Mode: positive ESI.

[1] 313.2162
57.0708	10	C4H9+
81.0707	11	C6H9+
95.0861	12	C7H11+
135.1172	13	C10H15+
145.1016	18	C11H13+
159.1170	82	C12H15+
183.1171	14	C14H15+
185.0967	10	C13H13O+
211.1478	10
219.9186	11
253.1586	12	C18H21O+ loss of C3H8O
267.1743	9	C19H23O+ loss of C2H6O
268.2631	49
313.2166	100	C21H29O2+ (precursor)
What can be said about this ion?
The ion is C21H29O2+. Estimated probability 1.00. RT 9.1 min.

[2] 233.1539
95.0858	5	C7H11+
107.0863	5	C8H11+
131.0860	7	C10H11+
138.9232	5
145.1012	11	C11H13+ loss of C4H8O2
151.0756	100	C9H11O2+ loss of C6H10
159.1172	5	C12H15+ loss of C3H6O2
173.0971	7	C12H13O+ loss of C3H8O
173.1326	8	C13H17+ loss of C2H4O2
187.1118	7	C13H15O+ loss of C2H6O
187.1478	5	C14H19+ loss of CH2O2
215.1058	5
215.1432	5	C15H19O+ loss of H2O
233.1542	30	C15H21O2+ (precursor)
Identity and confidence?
The ion is C15H21O2+. Estimated probability 1.00. RT 9.1 min.

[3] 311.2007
93.0703	19	C7H9+
95.0859	15	C7H11+
107.0858	14	C8H11+
145.1012	55	C11H13+
159.1170	79	C12H15+
171.1167	14	C13H15+
183.1169	25	C14H15+
195.1167	25	C15H15+
209.1326	74	C16H17+
223.1483	60	C17H19+ loss of C4H8O2
237.1275	100	C17H17O+ loss of C4H10O
265.1951	83	C20H25+ loss of CH2O2
279.1374	18
311.2001	94	C21H27O2+ (precursor)
Annotation?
The ion is C21H27O2+. Estimated probability 0.99. RT 9.2 min.

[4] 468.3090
57.0706	8	C4H9+
59.0497	5	C3H7O+
74.0970	64	C4H12N+
86.0969	22	C5H12N+
104.1074	79	C5H14NO+
124.9998	6	C2H6O4P+
149.9541	4
184.0734	100	C5H15NO4P+
220.9507	4
283.1696	14
339.2299	4	C16H36O5P+
379.1885	5
384.7540	4
What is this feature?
lysophosphatidylcholine; LPC 14:0; C22H46NO7P; [M+H]+. RT 9.2 min.

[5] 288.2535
57.0706	5	C4H9+
70.0658	13	C4H8N+
88.0763	69	C4H10NO+
106.0867	100	C4H12NO2+
227.2008	23	C14H27O2+ loss of C2H7NO
288.2542	6	C16H34NO3+ (precursor)
Best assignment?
Level 2: Lauryl diethanolamide | C16H33NO3 | [M+H]+ | CCCCCCCCCCCC(=O)N(CCO)CCO Chain, branch and double-bond positions are not determined. Compound class: Fatty Acyls. RT 9.2 min.

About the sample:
Source given for the study: environmental samples
Mass spectrometer: Q Exactive HF
Preparation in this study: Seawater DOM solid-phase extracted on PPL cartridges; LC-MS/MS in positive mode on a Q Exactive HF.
Sample metadata: material: seawater dissolved organic matter; method: LC-MS/MS positive mode, Q Exactive HF; extract: PPL solid-phase extraction; setting: ocean cast 43
Title: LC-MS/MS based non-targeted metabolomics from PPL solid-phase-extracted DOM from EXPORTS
Tags: DOM, LC-MS/MS
